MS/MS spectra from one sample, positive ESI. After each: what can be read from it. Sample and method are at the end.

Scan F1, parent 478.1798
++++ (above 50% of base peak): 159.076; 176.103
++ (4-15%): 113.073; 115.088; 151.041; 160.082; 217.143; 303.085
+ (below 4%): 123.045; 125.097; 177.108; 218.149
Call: Unknown. tR 75 s.

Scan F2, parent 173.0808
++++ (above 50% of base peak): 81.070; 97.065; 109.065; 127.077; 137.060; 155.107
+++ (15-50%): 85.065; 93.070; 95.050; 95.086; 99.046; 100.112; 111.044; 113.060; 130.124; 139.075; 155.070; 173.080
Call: The ion is C8H13O4+. Confidence 1.00. tR 76 s.
Peak assignments: 81.070 C6H9+ loss of C2H4O4; 85.065 C5H9O+ loss of C3H4O3; 93.070 C7H9+ loss of CH4O4; 95.086 C7H11+ loss of CH2O4; 97.065 C6H9O+ loss of C2H4O3; 109.065 C7H9O+ loss of CH2O2 + H2O; 111.044 C6H7O2+ loss of C2H6O2; 113.060 C6H9O2+ loss of C2H4O2; 137.060 C8H9O2+ loss of 2 H2O; 155.070 C8H11O3+ loss of H2O; 173.080 precursor

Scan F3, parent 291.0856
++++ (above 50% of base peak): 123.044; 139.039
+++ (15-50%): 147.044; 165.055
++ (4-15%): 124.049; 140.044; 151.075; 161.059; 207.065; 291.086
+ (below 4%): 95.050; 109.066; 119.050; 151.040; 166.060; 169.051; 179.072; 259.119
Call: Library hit: epicatechin; C15H14O6; [M+H]+; Oc1cc(O)c2c(c1)OC(c1ccc(O)c(O)c1)C(O)C2. Ambiguous: 3`,4,4`,5,7-Pentahydroxyflavan (Oc1cc(O)c2c(c1)OC(c1ccc(O)c(O)c1)CC2O) fits too. Class: Phenylpropanoids and polyketides > Flavonoids. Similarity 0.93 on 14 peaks. tR 79 s.
Peak assignments: 123.044 C7H7O2+ loss of C8H8O4; 139.039 C7H7O3+ loss of C8H8O3; 147.044 C9H7O2+ loss of C6H8O4; 161.059 C10H9O2+ loss of C5H6O4; 165.055 C9H9O3+ loss of C6H6O3; 207.065 C11H11O4+ loss of C4H4O2; 291.086 precursor

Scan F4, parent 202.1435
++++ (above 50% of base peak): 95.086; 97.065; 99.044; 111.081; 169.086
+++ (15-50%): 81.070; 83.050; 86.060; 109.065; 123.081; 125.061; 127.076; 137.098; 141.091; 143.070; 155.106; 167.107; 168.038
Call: Ion formula probably C10H20NO3+. Confidence 0.81. tR 81 s.
Peak assignments: 81.070 C6H9+ loss of C4H11NO3; 95.086 C7H11+ loss of C3H9NO3; 97.065 C6H9O+ loss of C4H11NO2; 99.044 C5H7O2+ loss of C5H13NO; 109.065 C7H9O+ loss of C3H11NO2; 111.081 C7H11O+ loss of C3H9NO2; 127.076 C7H11O2+ loss of C3H9NO; 141.091 C8H13O2+ loss of C2H7NO; 143.070 C7H11O3+ loss of C3H9N; 155.106 C9H15O2+ loss of CH5NO; 167.107 C10H15O2+ loss of H2O + NH3

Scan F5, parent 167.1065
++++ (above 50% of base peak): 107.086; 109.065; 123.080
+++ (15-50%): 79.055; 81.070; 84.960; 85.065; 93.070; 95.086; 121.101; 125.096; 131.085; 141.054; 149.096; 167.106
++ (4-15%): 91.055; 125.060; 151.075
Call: The ion is C10H15O2+. Confidence 1.00. tR 86 s.
Peak assignments: 79.055 C6H7+ loss of C4H8O2; 81.070 C6H9+ loss of C4H6O2; 85.065 C5H9O+ loss of C5H6O; 91.055 C7H7+ loss of C3H8O2; 93.070 C7H9+ loss of C3H6O2; 95.086 C7H11+ loss of C3H4O2; 107.086 C8H11+ loss of C2H4O2; 109.065 C7H9O+ loss of C3H6O; 125.060 C7H9O2+ loss of C3H6; 131.085 C10H11+ loss of 2 H2O; 151.075 C9H11O2+ loss of CH4; 167.106 precursor

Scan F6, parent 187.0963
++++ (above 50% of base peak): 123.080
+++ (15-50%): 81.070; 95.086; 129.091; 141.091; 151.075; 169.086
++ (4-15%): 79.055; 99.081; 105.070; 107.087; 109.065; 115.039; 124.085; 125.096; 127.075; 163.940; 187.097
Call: The ion is C9H15O4+. Confidence 1.00. tR 88 s.
Peak assignments: 79.055 C6H7+ loss of C3H8O4; 81.070 C6H9+ loss of C3H6O4; 95.086 C7H11+ loss of C2H4O4; 99.081 C6H11O+ loss of C3H4O3; 105.070 C8H9+ loss of CH6O4; 109.065 C7H9O+ loss of C2H6O3; 115.039 C5H7O3+ loss of C4H8O; 127.075 C7H11O2+ loss of C2H4O2; 129.091 C7H13O2+ loss of C2H2O2; 141.091 C8H13O2+ loss of CH2O2; 151.075 C9H11O2+ loss of 2 H2O; 169.086 C9H13O3+ loss of H2O; 187.097 precursor

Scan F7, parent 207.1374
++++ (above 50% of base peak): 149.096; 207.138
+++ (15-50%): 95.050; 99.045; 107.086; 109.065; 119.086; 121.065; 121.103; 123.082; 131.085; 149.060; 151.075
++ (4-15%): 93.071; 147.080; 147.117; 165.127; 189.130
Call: Likely formula C13H18O2 ([M+H]+, ion C13H19O2+). Confidence 0.95. tR 89 s.
Peak assignments: 95.050 C6H7O+ loss of C7H12O; 107.086 C8H11+ loss of C5H8O2; 109.065 C7H9O+ loss of C6H10O; 119.086 C9H11+ loss of C4H8O2; 121.065 C8H9O+ loss of C5H10O; 131.085 C10H11+ loss of C3H8O2; 147.080 C10H11O+ loss of C3H8O; 147.117 C11H15+ loss of C2H4O2; 149.060 C9H9O2+ loss of C4H10; 151.075 C9H11O2+ loss of C4H8; 165.127 C11H17O+ loss of C2H2O; 207.138 precursor

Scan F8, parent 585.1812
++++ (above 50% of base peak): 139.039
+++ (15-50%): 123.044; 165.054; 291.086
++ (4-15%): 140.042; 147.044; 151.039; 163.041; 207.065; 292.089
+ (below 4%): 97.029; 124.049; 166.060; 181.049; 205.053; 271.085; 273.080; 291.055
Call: The ion is C26H33O15+. Class: Flavonoids. Confidence 1.00. tR 92 s.
Peak assignments: 123.044 C7H7O2+; 139.039 C7H7O3+; 147.044 C9H7O2+; 151.039 C8H7O3+; 165.054 C9H9O3+; 207.065 C11H11O4+; 291.086 C15H15O6+

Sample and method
Source given for the study: drinking fountain
Instrument: Q Exactive
Preparation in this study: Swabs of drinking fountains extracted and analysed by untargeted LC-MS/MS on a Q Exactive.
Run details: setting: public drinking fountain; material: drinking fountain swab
Title: Wide MS Course Human Habitat Group 5
Accession: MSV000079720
